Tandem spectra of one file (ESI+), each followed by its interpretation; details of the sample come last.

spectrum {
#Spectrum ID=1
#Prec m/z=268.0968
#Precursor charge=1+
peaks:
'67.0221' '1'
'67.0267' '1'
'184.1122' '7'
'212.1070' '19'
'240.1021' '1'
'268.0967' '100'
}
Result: Composition C16H14NO3+; not identified further. Likely class: Coumarins and derivatives. Eluted at 539 s.
Possible structures (probability): 0.30 Coumarin 343, O=C(O)c1cc2cc3c4c(c2oc1=O)CCCN4CCC3 as [M+H-H2O]+; 0.04 Cc1cc(=O)oc2c1c(=O)n1c3c(cccc23)CCC1 as [M+H]+; 0.66 something else
Peak assignments: m/z 184.1122 C13H14N+; m/z 212.1070 C14H14NO+; m/z 240.1021 C15H14NO2+; m/z 268.0967 precursor

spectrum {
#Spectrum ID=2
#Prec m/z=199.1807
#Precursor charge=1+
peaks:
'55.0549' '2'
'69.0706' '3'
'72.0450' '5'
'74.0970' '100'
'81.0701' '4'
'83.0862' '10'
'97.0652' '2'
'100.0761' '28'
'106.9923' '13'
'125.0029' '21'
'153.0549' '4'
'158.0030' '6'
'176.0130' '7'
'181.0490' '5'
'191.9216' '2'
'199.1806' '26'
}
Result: Likely formula C11H22N2O ([M+H]+, ion C11H23N2O+). Likely class: Organic carbonic acids and derivatives. Eluted at 541 s.
Possible structures for C11H22N2O [M+H]+ (probability): 0.45 3-cyclohexyl-1,1-diethylurea, CCN(CC)C(=O)NC1CCCCC1; 0.55 something else
Peak assignments: m/z 72.0450 C3H6NO+; m/z 74.0970 C4H12N+; m/z 81.0701 C6H9+; m/z 83.0862 C6H11+; m/z 100.0761 C5H10NO+; m/z 199.1806 precursor

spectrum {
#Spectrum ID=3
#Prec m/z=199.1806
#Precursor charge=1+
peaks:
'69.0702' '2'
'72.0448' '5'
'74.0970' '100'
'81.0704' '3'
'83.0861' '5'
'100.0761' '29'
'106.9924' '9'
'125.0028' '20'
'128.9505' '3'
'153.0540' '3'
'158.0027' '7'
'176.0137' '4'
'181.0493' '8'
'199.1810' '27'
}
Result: Likely formula C11H22N2O ([M+H]+, ion C11H23N2O+). Likely class: Organic carbonic acids and derivatives. Eluted at 547 s.
Possible structures for C11H22N2O [M+H]+ (probability): 0.45 3-cyclohexyl-1,1-diethylurea, CCN(CC)C(=O)NC1CCCCC1; 0.55 something else
Peak assignments: m/z 72.0448 C3H6NO+; m/z 74.0970 C4H12N+; m/z 83.0861 C6H11+; m/z 100.0761 C5H10NO+; m/z 199.1810 precursor

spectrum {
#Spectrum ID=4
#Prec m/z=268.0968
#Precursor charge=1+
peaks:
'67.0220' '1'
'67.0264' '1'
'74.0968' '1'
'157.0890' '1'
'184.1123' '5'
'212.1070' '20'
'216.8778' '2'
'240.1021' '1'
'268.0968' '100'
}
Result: Composition C16H14NO3+; not identified further. Likely class: Coumarins and derivatives. Eluted at 550 s.
Peak assignments: m/z 184.1123 C13H14N+; m/z 212.1070 C14H14NO+; m/z 240.1021 C15H14NO2+; m/z 268.0968 precursor

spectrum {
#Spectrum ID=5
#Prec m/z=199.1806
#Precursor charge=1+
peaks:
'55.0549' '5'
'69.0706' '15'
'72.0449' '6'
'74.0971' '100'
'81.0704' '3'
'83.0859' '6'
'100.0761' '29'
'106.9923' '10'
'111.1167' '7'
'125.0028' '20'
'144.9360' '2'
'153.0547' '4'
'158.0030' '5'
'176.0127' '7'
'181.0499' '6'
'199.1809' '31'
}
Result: Likely formula C11H22N2O ([M+H]+, ion C11H23N2O+). Likely class: Organic carbonic acids and derivatives. Eluted at 553 s.
Possible structures for C11H22N2O [M+H]+ (probability): 0.45 3-cyclohexyl-1,1-diethylurea, CCN(CC)C(=O)NC1CCCCC1; 0.55 something else
Peak assignments: m/z 55.0549 C4H7+; m/z 69.0706 C5H9+; m/z 72.0449 C3H6NO+; m/z 74.0971 C4H12N+; m/z 83.0859 C6H11+; m/z 100.0761 C5H10NO+; m/z 111.1167 C8H15+; m/z 199.1809 precursor

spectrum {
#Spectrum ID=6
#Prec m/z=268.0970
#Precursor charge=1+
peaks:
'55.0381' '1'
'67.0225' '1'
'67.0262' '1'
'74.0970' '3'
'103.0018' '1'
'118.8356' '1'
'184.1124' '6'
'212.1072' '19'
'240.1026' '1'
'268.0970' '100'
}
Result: Composition C16H14NO3+; not identified further. Likely class: Coumarins and derivatives. Eluted at 556 s.
Peak assignments: m/z 184.1124 C13H14N+; m/z 212.1072 C14H14NO+; m/z 240.1026 C15H14NO2+; m/z 268.0970 precursor

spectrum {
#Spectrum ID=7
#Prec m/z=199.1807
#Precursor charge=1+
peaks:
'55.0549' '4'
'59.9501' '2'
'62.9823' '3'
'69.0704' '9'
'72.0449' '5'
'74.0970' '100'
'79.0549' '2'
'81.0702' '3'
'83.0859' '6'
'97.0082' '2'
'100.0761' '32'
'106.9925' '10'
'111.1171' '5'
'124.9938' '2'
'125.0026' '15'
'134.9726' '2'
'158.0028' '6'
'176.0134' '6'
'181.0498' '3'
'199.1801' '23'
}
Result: Likely formula C11H22N2O ([M+H]+, ion C11H23N2O+). Likely class: Organic carbonic acids and derivatives. Eluted at 559 s.
Possible structures for C11H22N2O [M+H]+ (probability): 0.45 3-cyclohexyl-1,1-diethylurea, CCN(CC)C(=O)NC1CCCCC1; 0.55 something else
Peak assignments: m/z 69.0704 C5H9+; m/z 72.0449 C3H6NO+; m/z 74.0970 C4H12N+; m/z 83.0859 C6H11+; m/z 100.0761 C5H10NO+; m/z 111.1171 C8H15+; m/z 199.1801 precursor

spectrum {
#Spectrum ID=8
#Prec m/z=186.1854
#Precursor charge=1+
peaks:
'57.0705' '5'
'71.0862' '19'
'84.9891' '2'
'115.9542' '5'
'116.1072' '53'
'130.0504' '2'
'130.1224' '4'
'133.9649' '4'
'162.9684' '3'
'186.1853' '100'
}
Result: Likely formula C11H23NO ([M+H]+, ion C11H24NO+). Eluted at 561 s.
Possible structures for C11H23NO [M+H]+ (probability): 0.12 3-methyl-N-(2-methylbutyl)pentanamide, CCC(C)CNC(=O)CC(C)CC; 0.09 CCC(C)CNC(=O)C(C)C(C)C (in silico); 0.06 N-[(2S)-2-methylbutyl]hexanamide, CCCCCC(=O)NCC(C)CC; 0.03 CCCCCNC(=O)CC(C)CC (in silico); 0.70 something else
Peak assignments: m/z 57.0705 C4H9+; m/z 71.0862 C5H11+; m/z 116.1072 C6H14NO+; m/z 130.1224 C7H16NO+; m/z 186.1853 precursor

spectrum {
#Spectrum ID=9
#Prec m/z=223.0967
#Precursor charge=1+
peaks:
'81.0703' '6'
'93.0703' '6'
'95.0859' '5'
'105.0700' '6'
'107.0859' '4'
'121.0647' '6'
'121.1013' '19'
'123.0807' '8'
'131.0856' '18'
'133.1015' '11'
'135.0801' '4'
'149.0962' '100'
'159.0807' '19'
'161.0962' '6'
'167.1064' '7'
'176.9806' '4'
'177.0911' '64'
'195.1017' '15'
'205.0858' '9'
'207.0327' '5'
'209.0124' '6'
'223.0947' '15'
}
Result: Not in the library, but it fragments like Cantharidin (CC12C(=O)OC(=O)C1(C)C1CCC2O1) offset by +26.0157 = +C2H2. That gives C12H14O4 ([M+H]+). Most simply C2H2 more (two carbons and a double bond), position undetermined. The scaffold is a hypothesis. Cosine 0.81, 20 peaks. Eluted at 565 s.
Peak assignments: m/z 81.0703 C6H9+; m/z 93.0703 C7H9+; m/z 95.0859 C7H11+; m/z 105.0700 C8H9+; m/z 107.0859 C8H11+; m/z 121.0647 C8H9O+; m/z 121.1013 C9H13+; m/z 123.0807 C8H11O+; m/z 131.0856 C10H11+; m/z 133.1015 C10H13+; m/z 135.0801 C9H11O+; m/z 149.0962 C10H13O+; m/z 159.0807 C11H11O+; m/z 167.1064 C10H15O2+; m/z 177.0911 C11H13O2+; m/z 195.1017 C11H15O3+; m/z 205.0858 C12H13O3+; m/z 223.0947 precursor

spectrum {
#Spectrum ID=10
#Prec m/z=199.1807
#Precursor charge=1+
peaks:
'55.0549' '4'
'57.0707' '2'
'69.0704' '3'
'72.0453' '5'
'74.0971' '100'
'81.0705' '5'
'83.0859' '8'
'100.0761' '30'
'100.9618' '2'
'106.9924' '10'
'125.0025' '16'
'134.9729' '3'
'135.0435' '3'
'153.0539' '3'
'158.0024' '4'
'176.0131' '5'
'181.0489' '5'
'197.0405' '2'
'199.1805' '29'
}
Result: Likely formula C11H22N2O ([M+H]+, ion C11H23N2O+). Likely class: Organic carbonic acids and derivatives. Eluted at 566 s.
Possible structures for C11H22N2O [M+H]+ (probability): 0.45 3-cyclohexyl-1,1-diethylurea, CCN(CC)C(=O)NC1CCCCC1; 0.55 something else
Peak assignments: m/z 55.0549 C4H7+; m/z 72.0453 C3H6NO+; m/z 74.0971 C4H12N+; m/z 81.0705 C6H9+; m/z 83.0859 C6H11+; m/z 100.0761 C5H10NO+; m/z 199.1805 precursor

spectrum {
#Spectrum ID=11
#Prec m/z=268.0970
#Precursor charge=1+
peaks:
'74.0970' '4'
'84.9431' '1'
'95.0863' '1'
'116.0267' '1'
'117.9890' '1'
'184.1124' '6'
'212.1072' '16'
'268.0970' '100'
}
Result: Composition C16H14NO3+; not identified further. Likely class: Coumarins and derivatives. Eluted at 568 s.
Possible structures (probability): 0.30 Coumarin 343, O=C(O)c1cc2cc3c4c(c2oc1=O)CCCN4CCC3 as [M+H-H2O]+; 0.04 Cc1cc(=O)oc2c1c(=O)n1c3c(cccc23)CCC1 as [M+H]+; 0.66 something else
Peak assignments: m/z 184.1124 C13H14N+; m/z 212.1072 C14H14NO+; m/z 268.0970 precursor

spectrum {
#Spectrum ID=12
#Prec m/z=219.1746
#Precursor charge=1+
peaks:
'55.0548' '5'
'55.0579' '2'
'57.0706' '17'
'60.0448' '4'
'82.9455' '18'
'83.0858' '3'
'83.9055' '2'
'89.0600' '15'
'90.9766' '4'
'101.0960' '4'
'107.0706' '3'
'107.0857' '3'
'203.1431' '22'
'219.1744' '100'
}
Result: Composition C15H23O+; not identified further. Eluted at 569 s.
Possible structures (probability): 0.22 3,5-Di-tert-butyl-4-hydroxybenzyl alcohol, CC(C)(C)c1cc(CO)cc(C(C)(C)C)c1O as [M+H-H2O]+; 0.08 2,6-di-tert-butyl-4-methoxyphenol, COc1cc(C(C)(C)C)c(O)c(C(C)(C)C)c1 as [M+H-H2O]+; 0.04 2,5-Di-tert-butyl-4-methoxyphenol, COc1cc(C(C)(C)C)c(O)cc1C(C)(C)C as [M+H-H2O]+; 0.04 3,5-Di-tert-butylbenzaldehyde, CC(C)(C)c1cc(C=O)cc(C(C)(C)C)c1 as [M+H]+; 0.62 something else
Peak assignments: m/z 55.0548 C4H7+; m/z 57.0706 C4H9+; m/z 83.0858 C6H11+; m/z 101.0960 C6H13O+; m/z 107.0857 C8H11+; m/z 203.1431 C14H19O+; m/z 219.1744 precursor

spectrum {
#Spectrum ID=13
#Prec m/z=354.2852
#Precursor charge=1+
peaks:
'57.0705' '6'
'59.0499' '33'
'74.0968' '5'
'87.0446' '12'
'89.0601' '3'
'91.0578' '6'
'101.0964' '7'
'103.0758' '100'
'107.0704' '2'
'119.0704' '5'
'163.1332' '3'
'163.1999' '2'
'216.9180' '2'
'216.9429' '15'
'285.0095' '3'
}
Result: Likely formula C17H36O6 ([M+NH4]+, ion C17H40NO6+). Likely class: Organooxygen compounds. Eluted at 569 s.
Possible structures for C17H36O6 [M+NH4]+ (probability): 0.42 CCCCOCCOCCOCOCCOCCOCCCC; 0.58 something else
Peak assignments: m/z 57.0705 C4H9+; m/z 59.0499 C3H7O+; m/z 87.0446 C4H7O2+; m/z 101.0964 C6H13O+; m/z 103.0758 C5H11O2+; m/z 119.0704 C5H11O3+

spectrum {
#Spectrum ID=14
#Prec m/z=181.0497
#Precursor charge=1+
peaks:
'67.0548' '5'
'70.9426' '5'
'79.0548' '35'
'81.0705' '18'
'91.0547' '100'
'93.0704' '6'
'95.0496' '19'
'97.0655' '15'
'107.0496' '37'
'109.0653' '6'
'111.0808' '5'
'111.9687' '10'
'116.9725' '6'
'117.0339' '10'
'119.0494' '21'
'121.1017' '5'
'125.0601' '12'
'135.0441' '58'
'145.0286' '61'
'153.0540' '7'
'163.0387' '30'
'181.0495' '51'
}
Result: Composition C9H9O4+; not identified further. Eluted at 572 s.
Peak assignments: m/z 67.0548 C5H7+; m/z 79.0548 C6H7+; m/z 81.0705 C6H9+; m/z 91.0547 C7H7+; m/z 93.0704 C7H9+; m/z 95.0496 C6H7O+; m/z 97.0655 C6H9O+; m/z 107.0496 C7H7O+; m/z 109.0653 C7H9O+; m/z 117.0339 C8H5O+; m/z 119.0494 C8H7O+; m/z 125.0601 C7H9O2+; m/z 135.0441 C8H7O2+; m/z 145.0286 C9H5O2+; m/z 163.0387 C9H7O3+; m/z 181.0495 precursor

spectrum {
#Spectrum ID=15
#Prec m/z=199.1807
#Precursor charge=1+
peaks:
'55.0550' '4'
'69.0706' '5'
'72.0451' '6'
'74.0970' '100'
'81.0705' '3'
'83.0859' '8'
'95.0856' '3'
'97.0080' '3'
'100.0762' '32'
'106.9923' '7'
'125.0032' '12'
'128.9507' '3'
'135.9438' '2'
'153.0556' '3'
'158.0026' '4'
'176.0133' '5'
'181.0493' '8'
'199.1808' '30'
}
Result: Likely formula C11H22N2O ([M+H]+, ion C11H23N2O+). Likely class: Organic carbonic acids and derivatives. Eluted at 572 s.
Possible structures for C11H22N2O [M+H]+ (probability): 0.45 3-cyclohexyl-1,1-diethylurea, CCN(CC)C(=O)NC1CCCCC1; 0.55 something else
Peak assignments: m/z 69.0706 C5H9+; m/z 72.0451 C3H6NO+; m/z 74.0970 C4H12N+; m/z 83.0859 C6H11+; m/z 100.0762 C5H10NO+; m/z 199.1808 precursor

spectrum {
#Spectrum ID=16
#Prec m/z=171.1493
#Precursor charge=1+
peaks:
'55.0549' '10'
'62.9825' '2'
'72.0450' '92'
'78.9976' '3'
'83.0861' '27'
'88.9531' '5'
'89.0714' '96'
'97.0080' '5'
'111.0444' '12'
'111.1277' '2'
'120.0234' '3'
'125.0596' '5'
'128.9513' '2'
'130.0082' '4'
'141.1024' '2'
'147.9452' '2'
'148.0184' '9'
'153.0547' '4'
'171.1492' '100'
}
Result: Likely formula C9H18N2O ([M+H]+, ion C9H19N2O+). Eluted at 573 s.
Possible structures for C9H18N2O [M+H]+ (probability): 0.50 3-Cyclohexyl-1,1-dimethylurea, CN(C)C(=O)NC1CCCCC1; 0.50 something else
Peak assignments: m/z 55.0549 C4H7+; m/z 72.0450 C3H6NO+; m/z 83.0861 C6H11+; m/z 89.0714 C3H9N2O+; m/z 171.1492 precursor

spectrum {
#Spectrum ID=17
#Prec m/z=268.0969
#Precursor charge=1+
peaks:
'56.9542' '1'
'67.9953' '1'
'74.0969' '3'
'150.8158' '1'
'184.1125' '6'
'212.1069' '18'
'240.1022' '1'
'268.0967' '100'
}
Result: Composition C16H14NO3+; not identified further. Likely class: Coumarins and derivatives. Eluted at 574 s.
Possible structures (probability): 0.30 Coumarin 343, O=C(O)c1cc2cc3c4c(c2oc1=O)CCCN4CCC3 as [M+H-H2O]+; 0.04 Cc1cc(=O)oc2c1c(=O)n1c3c(cccc23)CCC1 as [M+H]+; 0.66 something else
Peak assignments: m/z 184.1125 C13H14N+; m/z 212.1069 C14H14NO+; m/z 240.1022 C15H14NO2+; m/z 268.0967 precursor

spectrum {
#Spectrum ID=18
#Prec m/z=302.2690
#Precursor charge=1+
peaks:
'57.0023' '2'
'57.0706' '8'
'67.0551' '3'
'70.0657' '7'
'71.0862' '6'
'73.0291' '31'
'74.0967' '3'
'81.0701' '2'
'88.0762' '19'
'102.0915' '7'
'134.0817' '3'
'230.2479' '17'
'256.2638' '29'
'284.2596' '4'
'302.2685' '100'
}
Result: Likely formula C17H35NO3 ([M+H]+, ion C17H36NO3+). Eluted at 576 s.
Peak assignments: m/z 57.0706 C4H9+; m/z 67.0551 C5H7+; m/z 70.0657 C4H8N+; m/z 71.0862 C5H11+; m/z 73.0291 C3H5O2+; m/z 74.0967 C4H12N+; m/z 81.0701 C6H9+; m/z 88.0762 C4H10NO+; m/z 102.0915 C5H12NO+; m/z 134.0817 C5H12NO3+; m/z 230.2479 C14H32NO+; m/z 256.2638 C16H34NO+; m/z 284.2596 C17H34NO2+; m/z 302.2685 precursor

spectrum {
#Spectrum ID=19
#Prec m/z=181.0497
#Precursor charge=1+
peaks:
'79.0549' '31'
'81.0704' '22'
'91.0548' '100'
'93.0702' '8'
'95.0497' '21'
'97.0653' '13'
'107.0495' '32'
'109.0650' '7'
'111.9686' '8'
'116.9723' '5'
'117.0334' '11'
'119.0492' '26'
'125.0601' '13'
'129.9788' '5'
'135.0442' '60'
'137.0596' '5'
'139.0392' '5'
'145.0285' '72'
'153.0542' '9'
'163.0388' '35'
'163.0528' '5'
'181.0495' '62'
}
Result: Composition C9H9O4+; not identified further. Eluted at 578 s.
Peak assignments: m/z 79.0549 C6H7+; m/z 81.0704 C6H9+; m/z 91.0548 C7H7+; m/z 93.0702 C7H9+; m/z 95.0497 C6H7O+; m/z 97.0653 C6H9O+; m/z 107.0495 C7H7O+; m/z 109.0650 C7H9O+; m/z 117.0334 C8H5O+; m/z 119.0492 C8H7O+; m/z 125.0601 C7H9O2+; m/z 135.0442 C8H7O2+; m/z 137.0596 C8H9O2+; m/z 139.0392 C7H7O3+; m/z 145.0285 C9H5O2+; m/z 153.0542 C8H9O3+; m/z 163.0388 C9H7O3+; m/z 181.0495 precursor

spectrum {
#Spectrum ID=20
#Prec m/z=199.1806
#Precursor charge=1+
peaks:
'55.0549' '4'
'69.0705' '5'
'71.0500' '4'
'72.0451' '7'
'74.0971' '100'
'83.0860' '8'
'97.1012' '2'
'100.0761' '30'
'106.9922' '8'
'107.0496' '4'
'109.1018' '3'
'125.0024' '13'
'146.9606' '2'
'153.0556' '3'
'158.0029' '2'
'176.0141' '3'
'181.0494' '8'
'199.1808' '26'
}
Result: Likely formula C11H22N2O ([M+H]+, ion C11H23N2O+). Likely class: Organic carbonic acids and derivatives. Eluted at 578 s.
Possible structures for C11H22N2O [M+H]+ (probability): 0.20 3-cyclohexyl-1,1-diethylurea, CCN(CC)C(=O)NC1CCCCC1; 0.80 something else
Peak assignments: m/z 55.0549 C4H7+; m/z 69.0705 C5H9+; m/z 72.0451 C3H6NO+; m/z 74.0971 C4H12N+; m/z 83.0860 C6H11+; m/z 100.0761 C5H10NO+; m/z 199.1808 precursor

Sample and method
Instrument: Q Exactive HF
Preparation in this study: Venom samples analysed native or reduced with TCEP; top-down LC-MS/MS on Q Exactive HF.
Run type: pooled QC
Title: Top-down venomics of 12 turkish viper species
